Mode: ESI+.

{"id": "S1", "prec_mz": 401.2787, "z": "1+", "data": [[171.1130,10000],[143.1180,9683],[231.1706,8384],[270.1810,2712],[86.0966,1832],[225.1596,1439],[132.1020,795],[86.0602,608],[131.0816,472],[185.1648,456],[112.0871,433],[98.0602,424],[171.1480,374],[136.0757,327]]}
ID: Ion C19H37N4O5+, likely [M+H]+ of C19H36N4O5; structure open. It comes off at 137 s.
Assigned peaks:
- 86.0602: C4H8NO+
- 86.0966: C5H12N+
- 98.0602: C5H8NO+
- 112.0871: C5H10N3+
- 131.0816: C5H11N2O2+
- 132.1020: C6H14NO2+
- 143.1180: C7H15N2O+
- 171.1130: C8H15N2O2+
- 185.1648: C10H21N2O+
- 225.1596: C12H21N2O2+
- 231.1706: C11H23N2O3+
- 270.1810: C13H24N3O3+

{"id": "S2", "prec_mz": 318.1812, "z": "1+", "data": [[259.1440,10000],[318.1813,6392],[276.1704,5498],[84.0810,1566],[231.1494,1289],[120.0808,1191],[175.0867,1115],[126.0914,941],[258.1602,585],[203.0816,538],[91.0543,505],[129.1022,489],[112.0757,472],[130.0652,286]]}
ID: Ion C17H24N3O3+, likely [M+H]+ of C17H23N3O3; structure open. Class: Carboxylic acids and derivatives. It comes off at 129 s.
Assigned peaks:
- 84.0810: C5H10N+
- 91.0543: C7H7+
- 112.0757: C6H10NO+
- 120.0808: C8H10N+
- 126.0914: C7H12NO+
- 129.1022: C6H13N2O+
- 175.0867: C10H11N2O+
- 203.0816: C11H11N2O2+
- 231.1494: C14H19N2O+ loss of C3H5NO2
- 258.1602: C15H20N3O+ loss of C2H4O2
- 259.1440: C15H19N2O2+ loss of C2H5NO
- 276.1704: C15H22N3O2+ loss of C2H2O
- 318.1813: C17H24N3O3+ (precursor)
Possible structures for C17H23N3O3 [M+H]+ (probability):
- 0.17 CC(=O)NCCCCC1NC(=O)C(Cc2ccccc2)NC1=O (in silico)
- 0.83 not listed

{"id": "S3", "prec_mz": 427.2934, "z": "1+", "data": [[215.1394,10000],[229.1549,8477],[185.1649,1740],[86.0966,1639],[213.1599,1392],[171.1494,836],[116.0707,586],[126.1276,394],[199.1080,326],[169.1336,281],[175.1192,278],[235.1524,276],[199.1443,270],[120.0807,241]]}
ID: Ion C21H39N4O5+, likely [M+H]+ of C21H38N4O5; structure open. It comes off at 138 s.
Assigned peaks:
- 86.0966: C5H12N+
- 116.0707: C5H10NO2+
- 171.1494: C9H19N2O+
- 185.1649: C10H21N2O+
- 213.1599: C11H21N2O2+
- 215.1394: C10H19N2O3+
- 229.1549: C11H21N2O3+
Possible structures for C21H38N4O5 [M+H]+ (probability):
- 0.06 CCC(C)C(NC(=O)C(N)C(C)C)C(=O)N1CCCC1C(=O)NC(C(=O)O)C(C)C (in silico)
- 0.06 CC(C)CC(NC(=O)C(N)C(C)C)C(=O)N1CCCC1C(=O)NC(C(=O)O)C(C)C
- 0.88 not listed

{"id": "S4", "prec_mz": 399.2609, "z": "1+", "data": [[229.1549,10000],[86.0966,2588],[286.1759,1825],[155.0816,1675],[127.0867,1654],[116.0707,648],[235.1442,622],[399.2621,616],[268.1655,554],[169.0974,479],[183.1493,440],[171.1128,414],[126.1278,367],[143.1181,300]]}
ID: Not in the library, but it fragments like diprotin A (CCC(C)C(N)C(=O)N1CCCC1C(=O)NC(C(=O)O)C(C)CC) offset by +57.0215 = +C2H3NO. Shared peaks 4, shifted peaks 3. Formula C19H34N4O5, [M+H]+. The link is tentative. It comes off at 144 s.
Assigned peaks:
- 86.0966: C5H12N+
- 116.0707: C5H10NO2+
- 127.0867: C6H11N2O+
- 143.1181: C7H15N2O+
- 155.0816: C7H11N2O2+
- 183.1493: C10H19N2O+
- 229.1549: C11H21N2O3+
- 268.1655: C13H22N3O3+
- 286.1759: C13H24N3O4+
- 399.2621: C19H35N4O5+ (precursor)

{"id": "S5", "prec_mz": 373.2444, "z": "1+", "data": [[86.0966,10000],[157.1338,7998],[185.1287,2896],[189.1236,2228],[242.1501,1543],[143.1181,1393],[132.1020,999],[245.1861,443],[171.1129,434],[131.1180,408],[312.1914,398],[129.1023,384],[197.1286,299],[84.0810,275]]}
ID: Ion C17H33N4O5+, likely [M+H]+ of C17H32N4O5; structure open. It comes off at 140 s.
Assigned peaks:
- 86.0966: C5H12N+
- 131.1180: C6H15N2O+
- 132.1020: C6H14NO2+
- 143.1181: C7H15N2O+
- 157.1338: C8H17N2O+
- 171.1129: C8H15N2O2+
- 185.1287: C9H17N2O2+
- 189.1236: C8H17N2O3+
- 242.1501: C11H20N3O3+
- 245.1861: C12H25N2O3+

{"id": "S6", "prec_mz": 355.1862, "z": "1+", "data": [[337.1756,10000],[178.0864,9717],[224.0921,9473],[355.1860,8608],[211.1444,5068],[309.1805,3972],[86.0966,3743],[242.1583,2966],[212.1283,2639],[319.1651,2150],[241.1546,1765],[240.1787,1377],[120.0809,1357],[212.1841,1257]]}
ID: Composition C17H27N2O6+; not identified further. It comes off at 136 s.
Assigned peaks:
- 86.0966: C5H12N+
- 120.0809: C8H10N+
- 178.0864: C10H12NO2+
- 211.1444: C11H19N2O2+
- 212.1283: C11H18NO3+
- 224.0921: C11H14NO4+
- 241.1546: C12H21N2O3+
- 309.1805: C16H25N2O4+ loss of CH2O2
- 319.1651: C17H23N2O4+ loss of 2 H2O
- 337.1756: C17H25N2O5+ loss of H2O
- 355.1860: C17H27N2O6+ (precursor)

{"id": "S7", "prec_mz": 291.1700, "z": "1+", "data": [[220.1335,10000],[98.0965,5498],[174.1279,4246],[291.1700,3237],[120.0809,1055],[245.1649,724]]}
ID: Composition C16H23N2O3+; not identified further. It comes off at 143 s.
Assigned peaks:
- 98.0965: C6H12N+
- 120.0809: C8H10N+
- 174.1279: C12H16N+
- 220.1335: C13H18NO2+ loss of C3H5NO
- 245.1649: C15H21N2O+ loss of CH2O2
- 291.1700: C16H23N2O3+ (precursor)

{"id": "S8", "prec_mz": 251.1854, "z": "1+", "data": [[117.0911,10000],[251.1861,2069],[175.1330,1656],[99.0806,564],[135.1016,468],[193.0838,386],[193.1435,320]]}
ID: Ion C12H27O5+, likely [M+H]+ of C12H26O5; structure open. It comes off at 143 s.
Assigned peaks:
- 99.0806: C6H11O+
- 117.0911: C6H13O2+
- 135.1016: C6H15O3+
- 175.1330: C9H19O3+ loss of C3H8O2
- 251.1861: C12H27O5+ (precursor)
Possible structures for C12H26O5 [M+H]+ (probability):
- 0.29 CC(O)COCC(C)OC(C)COCC(C)O
- 0.18 Tetrapropylene glycol, CC(O)COC(C)COC(C)COC(C)CO
- 0.17 CC(O)COC(C)COCC(C)OCC(C)O
- 0.09 1-[2-[2-(2-hydroxypropoxy)propoxy]propoxy]propan-2-ol, CC(O)COCC(C)OCC(C)OCC(C)O
- 0.09 3-[3-[3-(3-hydroxypropoxy)propoxy]propoxy]propan-1-ol, OCCCOCCCOCCCOCCCO
- 0.18 not listed

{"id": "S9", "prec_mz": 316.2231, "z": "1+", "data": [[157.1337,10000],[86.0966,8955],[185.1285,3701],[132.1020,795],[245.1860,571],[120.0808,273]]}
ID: Ion C15H30N3O4+, likely [M+H]+ of C15H29N3O4; structure open. It comes off at 139 s.
Assigned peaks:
- 86.0966: C5H12N+
- 132.1020: C6H14NO2+
- 157.1337: C8H17N2O+
- 185.1285: C9H17N2O2+
- 245.1860: C12H25N2O3+ loss of C3H5NO
Possible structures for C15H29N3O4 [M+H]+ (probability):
- 0.08 Ala-Ile-Ile, CCC(C)C(NC(=O)C(NC(=O)C(C)N)C(C)CC)C(=O)O
- 0.06 Ala-Ile-Leu, CCC(C)C(NC(=O)C(C)N)C(=O)NC(CC(C)C)C(=O)O
- 0.05 Ala-Leu-Ile, CCC(C)C(NC(=O)C(CC(C)C)NC(=O)C(C)N)C(=O)O
- 0.03 Ala-Leu-Leu, CC(C)CC(NC(=O)C(CC(C)C)NC(=O)C(C)N)C(=O)O
- 0.78 not listed

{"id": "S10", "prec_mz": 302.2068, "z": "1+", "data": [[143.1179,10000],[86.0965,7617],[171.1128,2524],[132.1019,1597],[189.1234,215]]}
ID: Ion C14H28N3O4+, likely [M+H]+ of C14H27N3O4; structure open. It comes off at 138 s.
Assigned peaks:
- 86.0965: C5H12N+
- 132.1019: C6H14NO2+
- 143.1179: C7H15N2O+
- 171.1128: C8H15N2O2+
Possible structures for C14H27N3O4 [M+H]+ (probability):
- 0.17 Gly-Ile-Ile, CCC(C)C(NC(=O)C(NC(=O)CN)C(C)CC)C(=O)O
- 0.05 Gly-Leu-Ile, CCC(C)C(NC(=O)C(CC(C)C)NC(=O)CN)C(=O)O
- 0.04 Gly-Ile-Leu, CCC(C)C(NC(=O)CN)C(=O)NC(CC(C)C)C(=O)O
- 0.74 not listed

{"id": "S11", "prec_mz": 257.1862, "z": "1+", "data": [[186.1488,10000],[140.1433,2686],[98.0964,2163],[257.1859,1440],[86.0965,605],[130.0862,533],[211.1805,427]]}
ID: Ion C13H25N2O3+, likely [M+H]+ of C13H24N2O3; structure open. Class: Carboxylic acids and derivatives. It comes off at 132 s.
Assigned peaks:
- 86.0965: C5H12N+
- 98.0964: C6H12N+
- 130.0862: C6H12NO2+
- 140.1433: C9H18N+
- 186.1488: C10H20NO2+ loss of C3H5NO
- 211.1805: C12H23N2O+ loss of CH2O2
- 257.1859: C13H25N2O3+ (precursor)

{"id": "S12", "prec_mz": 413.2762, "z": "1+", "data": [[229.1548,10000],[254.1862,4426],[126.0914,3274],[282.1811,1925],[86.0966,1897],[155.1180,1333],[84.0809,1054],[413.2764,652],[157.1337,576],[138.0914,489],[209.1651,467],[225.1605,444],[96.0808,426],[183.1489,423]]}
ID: Ion C20H37N4O5+, likely [M+H]+ of C20H36N4O5; structure open. It comes off at 134 s.
Assigned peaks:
- 84.0809: C5H10N+
- 86.0966: C5H12N+
- 96.0808: C6H10N+
- 126.0914: C7H12NO+
- 138.0914: C8H12NO+
- 155.1180: C8H15N2O+
- 157.1337: C8H17N2O+
- 183.1489: C10H19N2O+
- 209.1651: C12H21N2O+
- 225.1605: C12H21N2O2+
- 229.1548: C11H21N2O3+
- 254.1862: C13H24N3O2+
- 282.1811: C14H24N3O3+
- 413.2764: C20H37N4O5+ (precursor)

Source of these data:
Source: Amycolatopsis
Mass spectrometer: Q-Exactive
Preparation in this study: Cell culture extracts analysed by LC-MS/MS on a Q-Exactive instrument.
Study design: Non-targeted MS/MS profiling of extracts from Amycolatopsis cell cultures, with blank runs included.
Method: Q-Exactive LC-MS/MS
Material: cell culture extract
Title: Amycolatopsis Extracts
